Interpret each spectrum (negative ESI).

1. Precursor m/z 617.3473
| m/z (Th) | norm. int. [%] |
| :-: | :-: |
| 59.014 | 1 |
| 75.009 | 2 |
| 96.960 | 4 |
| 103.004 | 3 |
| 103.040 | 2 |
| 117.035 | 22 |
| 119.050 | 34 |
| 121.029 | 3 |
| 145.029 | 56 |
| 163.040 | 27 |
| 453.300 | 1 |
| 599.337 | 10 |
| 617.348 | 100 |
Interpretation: Ion C38H49O7-, likely [M-H]- of C38H50O7; structure open. Confidence 0.98. Energy setting: 27.5.
Chance of each structure for C38H50O7 [M-H]-: C=C1C(OC(=O)C=Cc2ccc(O)cc2)C(O)CC2(C)C1CCC1(C)C2CC=C2C3C(C(=O)O)(CCC(C)C3(C)O)CCC21C (in silico), p=0.11; something else, p=0.89
Peak assignments: 75.009 = C2H3O3-; 103.004 = C3H3O4-; 117.035 = C8H5O-; 119.050 = C8H7O-; 121.029 = C7H5O2-; 145.029 = C9H5O2-; 163.040 = C9H7O3-; 617.348 = precursor

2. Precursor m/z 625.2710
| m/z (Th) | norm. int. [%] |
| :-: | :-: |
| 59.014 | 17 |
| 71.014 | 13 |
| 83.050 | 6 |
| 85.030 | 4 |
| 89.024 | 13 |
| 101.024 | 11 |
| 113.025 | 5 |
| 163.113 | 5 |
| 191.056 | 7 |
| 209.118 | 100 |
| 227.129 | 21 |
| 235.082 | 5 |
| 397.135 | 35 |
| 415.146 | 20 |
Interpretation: Ion formula C27H45O16-; adduct and structure open. Confidence 0.98. Energy setting: 27.5.
Peak assignments: 59.014 = C2H3O2-; 71.014 = C3H3O2-; 83.050 = C5H7O-; 85.030 = C4H5O2-; 89.024 = C3H5O3-; 101.024 = C4H5O3-; 113.025 = C5H5O3-; 163.113 = C11H15O-; 191.056 = C7H11O6-; 209.118 = C12H17O3-; 227.129 = C12H19O4-; 235.082 = C9H15O7-; 397.135 = C15H25O12-; 415.146 = C15H27O13-

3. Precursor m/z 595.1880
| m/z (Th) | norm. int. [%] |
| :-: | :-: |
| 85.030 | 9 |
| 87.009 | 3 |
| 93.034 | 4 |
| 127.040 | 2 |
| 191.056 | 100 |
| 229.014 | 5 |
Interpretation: Tentative composition C24H35O17-. Confidence 0.54. Energy setting: 27.5.
Peak assignments: 85.030 = C4H5O2-; 191.056 = C7H11O6-

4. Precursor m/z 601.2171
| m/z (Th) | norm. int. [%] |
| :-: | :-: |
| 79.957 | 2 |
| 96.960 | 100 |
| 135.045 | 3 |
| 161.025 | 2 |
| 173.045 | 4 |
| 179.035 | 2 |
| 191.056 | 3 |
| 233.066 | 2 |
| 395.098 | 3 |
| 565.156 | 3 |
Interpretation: Unknown. Energy setting: 27.5.

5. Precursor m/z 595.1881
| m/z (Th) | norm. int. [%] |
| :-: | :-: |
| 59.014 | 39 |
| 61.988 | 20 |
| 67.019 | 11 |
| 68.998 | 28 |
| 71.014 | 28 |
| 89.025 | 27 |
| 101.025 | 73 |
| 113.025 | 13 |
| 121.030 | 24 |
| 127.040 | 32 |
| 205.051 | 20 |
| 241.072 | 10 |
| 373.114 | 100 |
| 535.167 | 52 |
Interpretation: Ion formula C24H35O17-; adduct and structure open. Confidence 1.00. Energy setting: 27.5.
Peak assignments: 59.014 = C2H3O2-; 67.019 = C4H3O-; 68.998 = C3HO2-; 71.014 = C3H3O2-; 89.025 = C3H5O3-; 101.025 = C4H5O3-; 113.025 = C5H5O3-; 121.030 = C7H5O2-; 127.040 = C6H7O3-; 205.051 = C11H9O4-; 241.072 = C11H13O6-; 373.114 = C16H21O10-; 535.167 = C22H31O15- loss of C2H4O2

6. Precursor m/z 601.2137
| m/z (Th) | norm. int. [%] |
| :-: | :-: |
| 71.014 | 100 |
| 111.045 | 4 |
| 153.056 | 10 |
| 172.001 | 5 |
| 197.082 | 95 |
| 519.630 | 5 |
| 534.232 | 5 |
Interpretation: Ion formula C27H37O15-; adduct and structure open. Confidence 0.99. Energy setting: 27.5.
Chance of each structure for C26H36O13 [M+HCOO]-: CC1CCC2C(C(=O)OC3CC4C(C(=O)OC5C(CO)OC(O)C(O)C5O)=COC(O)C4C3C)=COC(O)C12, p=0.13; something else, p=0.87
Peak assignments: 71.014 = C3H3O2-; 111.045 = C6H7O2-; 153.056 = C8H9O3-; 197.082 = C10H13O4-

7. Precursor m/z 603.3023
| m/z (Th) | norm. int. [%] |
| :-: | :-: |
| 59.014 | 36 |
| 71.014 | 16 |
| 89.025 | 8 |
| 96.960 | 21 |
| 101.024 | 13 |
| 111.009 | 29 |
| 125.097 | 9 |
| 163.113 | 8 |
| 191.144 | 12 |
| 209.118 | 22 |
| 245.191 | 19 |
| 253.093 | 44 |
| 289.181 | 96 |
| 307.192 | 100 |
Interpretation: Ion formula C29H47O13-; adduct and structure open. Confidence 0.95. Energy setting: 27.5.
Peak assignments: 59.014 = C2H3O2-; 71.014 = C3H3O2-; 89.025 = C3H5O3-; 101.024 = C4H5O3-; 111.009 = C5H3O3-; 125.097 = C8H13O-; 163.113 = C11H15O-; 191.144 = C13H19O-; 209.118 = C12H17O3-; 253.093 = C9H17O8-; 289.181 = C18H25O3-; 307.192 = C18H27O4-

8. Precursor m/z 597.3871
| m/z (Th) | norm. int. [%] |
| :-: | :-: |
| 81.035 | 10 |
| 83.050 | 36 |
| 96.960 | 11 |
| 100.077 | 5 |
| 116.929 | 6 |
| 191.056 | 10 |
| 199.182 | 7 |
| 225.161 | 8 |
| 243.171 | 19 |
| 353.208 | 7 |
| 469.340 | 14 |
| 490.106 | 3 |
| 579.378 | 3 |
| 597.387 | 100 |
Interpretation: Ion C30H53N4O8-, likely [M-H]- of C30H54N4O8; structure open. Class: Fatty Acyls. Confidence 0.96. Energy setting: 27.5.
Chance of each structure for C30H54N4O8 [M-H]-: O=C(O)CCCCC(=O)NCCCCCCNC(=O)CCCCC(=O)NCCCCCCNC(=O)CCCCC(=O)O (in silico), p=0.16; O=C(O)CCCCCNC(=O)CCCCCNC(=O)CCCCCNC(=O)CCCCCNC(=O)CCCCC(=O)O, p=0.07; something else, p=0.77
Peak assignments: 81.035 = C5H5O-; 83.050 = C5H7O-; 100.077 = C5H10NO-; 191.056 = C7H11O6-; 199.182 = C11H23N2O-; 225.161 = C12H21N2O2-; 243.171 = C12H23N2O3-; 353.208 = C18H29N2O5-; 469.340 = C24H45N4O5-; 579.378 = C30H51N4O7- loss of H2O; 597.387 = precursor

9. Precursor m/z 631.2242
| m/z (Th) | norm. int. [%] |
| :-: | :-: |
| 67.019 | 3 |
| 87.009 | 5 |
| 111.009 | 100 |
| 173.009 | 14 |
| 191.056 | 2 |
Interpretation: Tentative composition C28H39O16-. Confidence 0.84. Energy setting: 27.5.
Peak assignments: 87.009 = C3H3O3-; 111.009 = C5H3O3-; 173.009 = C6H5O6-

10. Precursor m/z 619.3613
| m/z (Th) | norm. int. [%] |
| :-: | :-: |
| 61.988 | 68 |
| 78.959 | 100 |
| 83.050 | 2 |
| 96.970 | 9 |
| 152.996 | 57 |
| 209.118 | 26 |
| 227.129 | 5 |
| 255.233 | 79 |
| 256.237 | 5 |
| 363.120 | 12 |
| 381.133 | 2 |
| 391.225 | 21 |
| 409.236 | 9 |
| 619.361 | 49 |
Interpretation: Ion formula C31H56O10P-; adduct and structure open. Class: Glycerophospholipids. Confidence 0.98. Energy setting: 27.5.
Peak assignments: 78.959 = O3P-; 96.970 = H2O4P-; 152.996 = C3H6O5P-; 209.118 = C12H17O3-; 227.129 = C12H19O4-; 255.233 = C16H31O2-; 391.225 = C19H36O6P-; 619.361 = precursor

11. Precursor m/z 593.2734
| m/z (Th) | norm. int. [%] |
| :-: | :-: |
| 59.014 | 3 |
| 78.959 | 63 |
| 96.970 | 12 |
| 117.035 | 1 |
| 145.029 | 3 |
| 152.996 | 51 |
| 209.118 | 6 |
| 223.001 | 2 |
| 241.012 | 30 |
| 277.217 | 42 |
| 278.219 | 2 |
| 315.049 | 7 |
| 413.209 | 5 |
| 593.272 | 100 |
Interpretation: Fragments are those of a lysophosphatidylinositol. Mass fits LPI 18:3, C27H47O12P, as [M-H]-. Energy setting: 27.5.
Peak assignments: 59.014 = C2H3O2-; 78.959 = O3P-; 96.970 = H2O4P-; 145.029 = C9H5O2-; 152.996 = C3H6O5P-; 209.118 = C12H17O3-; 241.012 = C6H10O8P-; 277.217 = C18H29O2-; 315.049 = C9H16O10P-; 593.272 = precursor

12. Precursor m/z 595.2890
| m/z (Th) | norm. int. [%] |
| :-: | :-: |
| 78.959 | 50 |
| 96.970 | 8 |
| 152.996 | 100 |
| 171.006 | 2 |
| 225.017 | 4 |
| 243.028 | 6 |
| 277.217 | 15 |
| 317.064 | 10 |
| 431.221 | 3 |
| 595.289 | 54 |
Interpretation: Level 4: C27H49O12P | [M-H]-. Energy setting: 27.5.
Peak assignments: 78.959 = O3P-; 96.970 = H2O4P-; 152.996 = C3H6O5P-; 225.017 = C6H10O7P-; 243.028 = C6H12O8P-; 277.217 = C18H29O2-; 317.064 = C9H18O10P-; 595.289 = precursor

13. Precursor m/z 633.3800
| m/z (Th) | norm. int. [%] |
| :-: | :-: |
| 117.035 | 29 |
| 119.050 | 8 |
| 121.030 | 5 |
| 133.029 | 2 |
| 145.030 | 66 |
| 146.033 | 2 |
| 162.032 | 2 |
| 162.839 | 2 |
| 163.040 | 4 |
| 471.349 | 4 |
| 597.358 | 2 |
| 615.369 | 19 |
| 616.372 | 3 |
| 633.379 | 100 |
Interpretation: Ion C39H53O7-, likely [M-H]- of C39H54O7; structure open. Confidence 0.96. Energy setting: 27.5.
Chance of each structure for C39H54O7 [M-H]-: 3-O-trans-p-coumaroyltormentic acid, CC1CCC2(C(=O)O)CCC3(C)C(=CCC4C5(C)CC(O)C(OC(=O)C=Cc6ccc(O)cc6)C(C)(C)C5CCC43C)C2C1(C)O, p=0.18; 3-O-Coumaroylarjunolic acid, CC1(C)CCC2(C(=O)O)CCC3(C)C(=CCC4C5(C)CC(O)C(OC(=O)C=Cc6ccc(O)cc6)C(C)(CO)C5CCC43C)C2C1, p=0.04; CC12C=C3CC(=O)C4C(C)(COC(=O)C=Cc5ccc(O)cc5)C(O)CCC4(C)C3CCC1C1(C)CCC(O)C(C)(CO)C1CC2, p=0.03; something else, p=0.75
Peak assignments: 117.035 = C8H5O-; 119.050 = C8H7O-; 121.030 = C7H5O2-; 145.030 = C9H5O2-; 163.040 = C9H7O3-; 471.349 = C30H47O4-; 615.369 = C39H51O6- loss of H2O; 633.379 = precursor

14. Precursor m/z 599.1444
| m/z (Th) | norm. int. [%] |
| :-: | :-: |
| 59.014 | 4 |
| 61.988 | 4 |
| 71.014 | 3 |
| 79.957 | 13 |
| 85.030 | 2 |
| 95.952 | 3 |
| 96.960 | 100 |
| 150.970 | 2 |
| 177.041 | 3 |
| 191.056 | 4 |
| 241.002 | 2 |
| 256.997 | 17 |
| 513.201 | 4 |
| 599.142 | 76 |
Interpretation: Ion C26H31O14S-, likely [M-H]- of C26H32O14S; structure open. Confidence 0.97. Energy setting: 27.5.
Peak assignments: 59.014 = C2H3O2-; 96.960 = HO4S-; 191.056 = C7H11O6-; 256.997 = C6H9O9S-; 599.142 = precursor

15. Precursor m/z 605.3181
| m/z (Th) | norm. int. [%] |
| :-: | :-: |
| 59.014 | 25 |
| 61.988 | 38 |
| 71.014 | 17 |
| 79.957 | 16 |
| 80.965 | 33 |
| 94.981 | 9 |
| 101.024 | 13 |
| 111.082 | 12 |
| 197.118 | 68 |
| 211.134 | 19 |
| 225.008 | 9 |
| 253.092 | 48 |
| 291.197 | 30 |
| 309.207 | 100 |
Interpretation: Ion formula C29H49O13-; adduct and structure open. Confidence 0.97. Energy setting: 27.5.
Peak assignments: 59.014 = C2H3O2-; 71.014 = C3H3O2-; 101.024 = C4H5O3-; 111.082 = C7H11O-; 197.118 = C11H17O3-; 211.134 = C12H19O3-; 291.197 = C18H27O3-; 309.207 = C18H29O4-

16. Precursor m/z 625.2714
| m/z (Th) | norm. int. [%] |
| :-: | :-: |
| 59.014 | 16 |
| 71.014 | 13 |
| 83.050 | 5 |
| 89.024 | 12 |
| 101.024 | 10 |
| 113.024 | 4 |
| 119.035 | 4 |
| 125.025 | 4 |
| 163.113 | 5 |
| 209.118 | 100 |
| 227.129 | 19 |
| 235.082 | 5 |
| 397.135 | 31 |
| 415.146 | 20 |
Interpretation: Ion formula C27H45O16-; adduct and structure open. Confidence 0.98. Energy setting: 27.5.
Peak assignments: 59.014 = C2H3O2-; 71.014 = C3H3O2-; 83.050 = C5H7O-; 89.024 = C3H5O3-; 101.024 = C4H5O3-; 113.024 = C5H5O3-; 119.035 = C4H7O4-; 125.025 = C6H5O3-; 163.113 = C11H15O-; 209.118 = C12H17O3-; 227.129 = C12H19O4-; 235.082 = C9H15O7-; 397.135 = C15H25O12-; 415.146 = C15H27O13-

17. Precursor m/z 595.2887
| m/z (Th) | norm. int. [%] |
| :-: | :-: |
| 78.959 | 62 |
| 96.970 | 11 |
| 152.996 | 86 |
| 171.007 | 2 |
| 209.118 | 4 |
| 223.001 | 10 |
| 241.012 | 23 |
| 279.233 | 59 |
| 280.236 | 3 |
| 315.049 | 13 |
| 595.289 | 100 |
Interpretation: LPI 18:2, C27H49O12P, [M-H]-; lysophosphatidylinositol by its class-specific fragments. Energy setting: 27.5.
Peak assignments: 78.959 = O3P-; 96.970 = H2O4P-; 152.996 = C3H6O5P-; 209.118 = C12H17O3-; 223.001 = C6H8O7P-; 241.012 = C6H10O8P-; 279.233 = C18H31O2-; 315.049 = C9H16O10P-; 595.289 = precursor

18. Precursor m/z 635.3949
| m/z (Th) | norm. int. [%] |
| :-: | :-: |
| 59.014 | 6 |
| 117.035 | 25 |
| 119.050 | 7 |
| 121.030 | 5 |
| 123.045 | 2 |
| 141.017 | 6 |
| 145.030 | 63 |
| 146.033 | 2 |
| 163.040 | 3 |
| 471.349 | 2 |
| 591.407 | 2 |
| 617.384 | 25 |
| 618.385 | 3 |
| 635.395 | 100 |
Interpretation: Ion C39H55O7-, likely [M-H]- of C39H56O7; structure open. Confidence 0.94. Energy setting: 27.5.
Peak assignments: 59.014 = C2H3O2-; 117.035 = C8H5O-; 119.050 = C8H7O-; 121.030 = C7H5O2-; 145.030 = C9H5O2-; 163.040 = C9H7O3-; 617.384 = C39H53O6- loss of H2O; 635.395 = precursor

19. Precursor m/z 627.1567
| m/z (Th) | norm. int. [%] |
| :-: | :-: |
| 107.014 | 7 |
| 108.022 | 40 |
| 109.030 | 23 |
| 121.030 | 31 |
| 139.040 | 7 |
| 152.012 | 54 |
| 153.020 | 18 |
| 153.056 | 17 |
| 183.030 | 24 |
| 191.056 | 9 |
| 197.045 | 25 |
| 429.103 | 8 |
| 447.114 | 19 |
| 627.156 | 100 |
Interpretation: Ion C27H31O17-, likely [M-H]- of C27H32O17; structure open. Class: Tannins. Confidence 0.98. Energy setting: 27.5.
Chance of each structure for C27H32O17 [M-H]-: COc1cc(C(=O)OCC2(O)COC(OC3C(Oc4ccc(O)c(C(=O)O)c4)OC(CO)C(O)C3O)C2O)cc(OC)c1O, p=0.22; something else, p=0.78
Peak assignments: 108.022 = C6H4O2-•; 109.030 = C6H5O2-; 121.030 = C7H5O2-; 139.040 = C7H7O3-; 152.012 = C7H4O4-•; 153.020 = C7H5O4-; 153.056 = C8H9O3-; 183.030 = C8H7O5-; 191.056 = C7H11O6-; 197.045 = C9H9O5-; 447.114 = C18H23O13-; 627.156 = precursor

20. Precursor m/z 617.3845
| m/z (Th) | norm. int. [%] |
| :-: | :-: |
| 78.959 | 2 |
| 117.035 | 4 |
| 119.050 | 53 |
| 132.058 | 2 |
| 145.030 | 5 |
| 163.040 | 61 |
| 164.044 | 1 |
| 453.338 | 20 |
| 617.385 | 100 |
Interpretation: Ion formula C39H53O6-; adduct and structure open. Class: Prenol lipids. Confidence 1.00. Energy setting: 27.5.
Peak assignments: 117.035 = C8H5O-; 119.050 = C8H7O-; 145.030 = C9H5O2-; 163.040 = C9H7O3-; 453.338 = C30H45O3-; 617.385 = precursor

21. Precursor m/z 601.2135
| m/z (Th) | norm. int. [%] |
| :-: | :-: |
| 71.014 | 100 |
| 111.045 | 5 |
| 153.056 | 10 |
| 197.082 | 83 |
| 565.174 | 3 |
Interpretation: Ion formula C27H37O15-; adduct and structure open. Confidence 0.99. Energy setting: 27.5.
Chance of each structure for C26H36O13 [M+HCOO]-: CC1CCC2C(C(=O)OC3CC4C(C(=O)OC5C(CO)OC(O)C(O)C5O)=COC(O)C4C3C)=COC(O)C12, p=0.13; something else, p=0.87
Peak assignments: 71.014 = C3H3O2-; 111.045 = C6H7O2-; 153.056 = C8H9O3-; 197.082 = C10H13O4-

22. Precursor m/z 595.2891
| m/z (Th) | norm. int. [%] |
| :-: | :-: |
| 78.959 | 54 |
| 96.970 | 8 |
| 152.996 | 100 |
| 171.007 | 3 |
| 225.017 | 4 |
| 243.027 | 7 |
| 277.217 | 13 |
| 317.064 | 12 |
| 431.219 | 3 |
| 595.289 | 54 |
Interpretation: Unknown. Energy setting: 27.5.

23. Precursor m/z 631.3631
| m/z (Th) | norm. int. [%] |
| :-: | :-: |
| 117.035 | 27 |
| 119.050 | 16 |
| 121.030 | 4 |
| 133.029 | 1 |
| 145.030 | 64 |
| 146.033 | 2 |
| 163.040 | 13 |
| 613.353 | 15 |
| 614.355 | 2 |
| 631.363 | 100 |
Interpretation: Ion C39H51O7-, likely [M-H]- of C39H52O7; structure open. Confidence 0.97. Energy setting: 27.5.
Chance of each structure for C39H52O7 [M-H]-: C=C1C(C)CCC2(C(=O)O)CCC3(C)C(=CCC4C5(C)CC(O)C(O)C(C)(COC(=O)C=Cc6ccc(O)cc6)C5CCC43C)C12, p=0.08; 3-O-trans-p-coumaroyl actinidic acid, C=C1CCC2(C(=O)O)CCC3(C)C(=CCC4C5(C)CC(O)C(OC(=O)C=Cc6ccc(O)cc6)C(C)(CO)C5CCC43C)C2C1C, p=0.04; something else, p=0.88
Peak assignments: 117.035 = C8H5O-; 119.050 = C8H7O-; 121.030 = C7H5O2-; 145.030 = C9H5O2-; 163.040 = C9H7O3-; 613.353 = C39H49O6- loss of H2O; 631.363 = precursor

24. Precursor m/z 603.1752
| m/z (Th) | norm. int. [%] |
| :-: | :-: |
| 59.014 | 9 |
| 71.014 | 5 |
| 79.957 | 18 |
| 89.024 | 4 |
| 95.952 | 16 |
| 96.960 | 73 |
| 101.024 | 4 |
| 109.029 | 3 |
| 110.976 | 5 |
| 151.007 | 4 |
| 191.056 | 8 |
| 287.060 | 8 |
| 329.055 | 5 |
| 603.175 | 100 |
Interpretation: Ion C26H35O14S-, likely [M-H]- of C26H36O14S; structure open. Confidence 0.90. Energy setting: 27.5.
Peak assignments: 59.014 = C2H3O2-; 71.014 = C3H3O2-; 89.024 = C3H5O3-; 96.960 = HO4S-; 101.024 = C4H5O3-; 110.976 = CH3O4S-; 151.007 = C4H7O4S-; 191.056 = C7H11O6-; 287.060 = C12H15O6S-; 329.055 = C10H17O10S-; 603.175 = precursor

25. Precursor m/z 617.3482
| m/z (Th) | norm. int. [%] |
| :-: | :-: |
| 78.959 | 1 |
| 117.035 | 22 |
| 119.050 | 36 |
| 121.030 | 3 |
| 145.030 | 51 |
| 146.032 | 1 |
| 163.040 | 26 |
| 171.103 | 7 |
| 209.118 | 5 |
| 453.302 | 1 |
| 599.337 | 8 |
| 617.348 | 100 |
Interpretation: Ion C38H49O7-, likely [M-H]- of C38H50O7; structure open. Confidence 0.98. Energy setting: 27.5.
Chance of each structure for C38H50O7 [M-H]-: C=C1C(OC(=O)C=Cc2ccc(O)cc2)C(O)CC2(C)C1CCC1(C)C2CC=C2C3C(C(=O)O)(CCC(C)C3(C)O)CCC21C (in silico), p=0.11; something else, p=0.89
Peak assignments: 117.035 = C8H5O-; 119.050 = C8H7O-; 121.030 = C7H5O2-; 145.030 = C9H5O2-; 163.040 = C9H7O3-; 171.103 = C9H15O3-; 209.118 = C12H17O3-; 617.348 = precursor

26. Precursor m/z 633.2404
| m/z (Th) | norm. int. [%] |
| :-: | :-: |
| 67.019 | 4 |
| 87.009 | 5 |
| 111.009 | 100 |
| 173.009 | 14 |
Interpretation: The ion is best explained as C28H41O16-. Energy setting: 27.5.
Peak assignments: 87.009 = C3H3O3-; 111.009 = C5H3O3-; 173.009 = C6H5O6-

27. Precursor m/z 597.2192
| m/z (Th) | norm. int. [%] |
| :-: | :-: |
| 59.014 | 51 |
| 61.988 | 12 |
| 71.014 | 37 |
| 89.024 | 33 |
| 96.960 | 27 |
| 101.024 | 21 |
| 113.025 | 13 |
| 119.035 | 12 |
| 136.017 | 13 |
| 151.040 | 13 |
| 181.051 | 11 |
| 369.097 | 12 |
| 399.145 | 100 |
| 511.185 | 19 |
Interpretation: Ion formula C28H37O14-; adduct and structure open. Confidence 0.99. Energy setting: 27.5.
Peak assignments: 59.014 = C2H3O2-; 71.014 = C3H3O2-; 89.024 = C3H5O3-; 101.024 = C4H5O3-; 113.025 = C5H5O3-; 119.035 = C4H7O4-; 136.017 = C7H4O3-•; 151.040 = C8H7O3-; 181.051 = C9H9O4-; 399.145 = C22H23O7-

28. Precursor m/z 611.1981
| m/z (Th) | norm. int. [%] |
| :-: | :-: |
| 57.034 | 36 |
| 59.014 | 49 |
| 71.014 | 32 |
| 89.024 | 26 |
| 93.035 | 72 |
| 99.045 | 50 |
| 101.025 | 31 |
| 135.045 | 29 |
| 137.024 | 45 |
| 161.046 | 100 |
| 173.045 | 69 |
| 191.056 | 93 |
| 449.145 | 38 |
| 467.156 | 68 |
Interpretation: Ion C28H35O15-, likely [M+CH3COO]- of C26H32O13; structure open. Confidence 0.72. Energy setting: 27.5.
Chance of each structure for C26H32O13 [M+CH3COO]-: O=C(OCc1ccccc1)c1ccccc1OC1OC(COC2OC(CO)C(O)C(O)C2O)C(O)C(O)C1O, p=0.49; something else, p=0.51
Peak assignments: 57.034 = C3H5O-; 59.014 = C2H3O2-; 71.014 = C3H3O2-; 89.024 = C3H5O3-; 93.035 = C6H5O-; 99.045 = C5H7O2-; 101.025 = C4H5O3-; 135.045 = C8H7O2-; 137.024 = C7H5O3-; 161.046 = C6H9O5-; 173.045 = C7H9O5-; 191.056 = C7H11O6-; 449.145 = C22H25O10-; 467.156 = C22H27O11-

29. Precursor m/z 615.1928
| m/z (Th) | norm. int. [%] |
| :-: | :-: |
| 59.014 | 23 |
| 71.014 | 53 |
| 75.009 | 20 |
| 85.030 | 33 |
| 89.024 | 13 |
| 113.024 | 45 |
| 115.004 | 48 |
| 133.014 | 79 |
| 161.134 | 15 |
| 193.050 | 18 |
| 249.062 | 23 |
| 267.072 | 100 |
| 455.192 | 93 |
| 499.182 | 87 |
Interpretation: Ion C27H35O16-, likely [M-H]- of C27H36O16; structure open. Confidence 0.98. Energy setting: 27.5.
Peak assignments: 59.014 = C2H3O2-; 71.014 = C3H3O2-; 75.009 = C2H3O3-; 85.030 = C4H5O2-; 89.024 = C3H5O3-; 113.024 = C5H5O3-; 115.004 = C4H3O4-; 133.014 = C4H5O5-; 161.134 = C12H17-; 193.050 = C10H9O4-; 249.062 = C9H13O8-; 267.072 = C9H15O9-; 455.192 = C22H31O10-; 499.182 = C23H31O12-

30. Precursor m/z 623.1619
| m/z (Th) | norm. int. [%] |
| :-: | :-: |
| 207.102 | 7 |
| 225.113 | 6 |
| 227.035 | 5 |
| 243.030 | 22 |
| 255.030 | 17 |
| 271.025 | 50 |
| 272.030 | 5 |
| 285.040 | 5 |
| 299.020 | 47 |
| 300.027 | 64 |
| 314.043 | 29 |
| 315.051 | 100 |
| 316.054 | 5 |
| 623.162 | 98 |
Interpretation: Putatively isorhamnetin-3-O-rutinoside (C28H32O16, [M-H]-): COc1cc(-c2oc3cc(O)cc(O)c3c(=O)c2OC2OC(COC3OC(C)C(O)C(O)C3O)C(O)C(O)C2O)ccc1O The spectrum does not separate it from COc1cc(-c2oc3cc(O)cc(O)c3c(=O)c2OCC2OC(OC3OC(C)C(O)C(O)C3O)C(O)C(O)C2O)ccc1O. Class: Phenylpropanoids and polyketides > Flavonoids. Energy setting: 27.5.
Peak assignments: 227.035 = C13H7O4-; 243.030 = C13H7O5-; 285.040 = C15H9O6-; 314.043 = C16H10O7-•; 315.051 = C16H11O7-; 623.162 = precursor

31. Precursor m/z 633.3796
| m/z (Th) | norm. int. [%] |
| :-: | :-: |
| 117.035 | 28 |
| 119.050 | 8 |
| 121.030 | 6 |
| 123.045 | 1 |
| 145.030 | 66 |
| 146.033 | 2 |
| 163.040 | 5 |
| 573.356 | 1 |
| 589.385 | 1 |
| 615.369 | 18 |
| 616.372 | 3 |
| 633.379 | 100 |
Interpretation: Ion C39H53O7-, likely [M-H]- of C39H54O7; structure open. Confidence 0.97. Energy setting: 27.5.
Chance of each structure for C39H54O7 [M-H]-: 3-O-trans-p-coumaroyltormentic acid, CC1CCC2(C(=O)O)CCC3(C)C(=CCC4C5(C)CC(O)C(OC(=O)C=Cc6ccc(O)cc6)C(C)(C)C5CCC43C)C2C1(C)O, p=0.18; 3-O-Coumaroylarjunolic acid, CC1(C)CCC2(C(=O)O)CCC3(C)C(=CCC4C5(C)CC(O)C(OC(=O)C=Cc6ccc(O)cc6)C(C)(CO)C5CCC43C)C2C1, p=0.04; CC12C=C3CC(=O)C4C(C)(COC(=O)C=Cc5ccc(O)cc5)C(O)CCC4(C)C3CCC1C1(C)CCC(O)C(C)(CO)C1CC2, p=0.03; something else, p=0.75
Peak assignments: 117.035 = C8H5O-; 119.050 = C8H7O-; 121.030 = C7H5O2-; 145.030 = C9H5O2-; 163.040 = C9H7O3-; 615.369 = C39H51O6- loss of H2O; 633.379 = precursor

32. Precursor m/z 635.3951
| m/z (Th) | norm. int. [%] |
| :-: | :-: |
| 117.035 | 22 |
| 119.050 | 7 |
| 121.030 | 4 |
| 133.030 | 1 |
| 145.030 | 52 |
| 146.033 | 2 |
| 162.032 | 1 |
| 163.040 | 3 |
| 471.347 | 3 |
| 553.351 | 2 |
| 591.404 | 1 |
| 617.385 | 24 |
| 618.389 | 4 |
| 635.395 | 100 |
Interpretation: Ion C39H55O7-, likely [M-H]- of C39H56O7; structure open. Confidence 0.95. Energy setting: 27.5.
Peak assignments: 117.035 = C8H5O-; 119.050 = C8H7O-; 121.030 = C7H5O2-; 145.030 = C9H5O2-; 163.040 = C9H7O3-; 617.385 = C39H53O6- loss of H2O; 635.395 = precursor

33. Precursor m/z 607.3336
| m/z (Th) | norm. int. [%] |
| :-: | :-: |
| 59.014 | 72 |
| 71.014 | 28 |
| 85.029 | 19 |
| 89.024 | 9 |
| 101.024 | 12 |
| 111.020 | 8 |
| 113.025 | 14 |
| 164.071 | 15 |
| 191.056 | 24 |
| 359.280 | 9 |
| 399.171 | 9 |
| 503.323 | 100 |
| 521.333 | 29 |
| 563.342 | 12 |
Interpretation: Ion C29H51O13-, likely [M-H]- of C29H52O13; structure open. Confidence 0.90. Energy setting: 27.5.
Peak assignments: 59.014 = C2H3O2-; 71.014 = C3H3O2-; 85.029 = C4H5O2-; 89.024 = C3H5O3-; 101.024 = C4H5O3-; 113.025 = C5H5O3-; 191.056 = C7H11O6-; 503.323 = C26H47O9-; 521.333 = C26H49O10- loss of C3H2O3

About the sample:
Source given for the study: Gardenia jasminoides
MS platform: Q Exactive
Dataset: Reference metabolome of Gardenia jasminoides, several tissues, redundant spectra removed
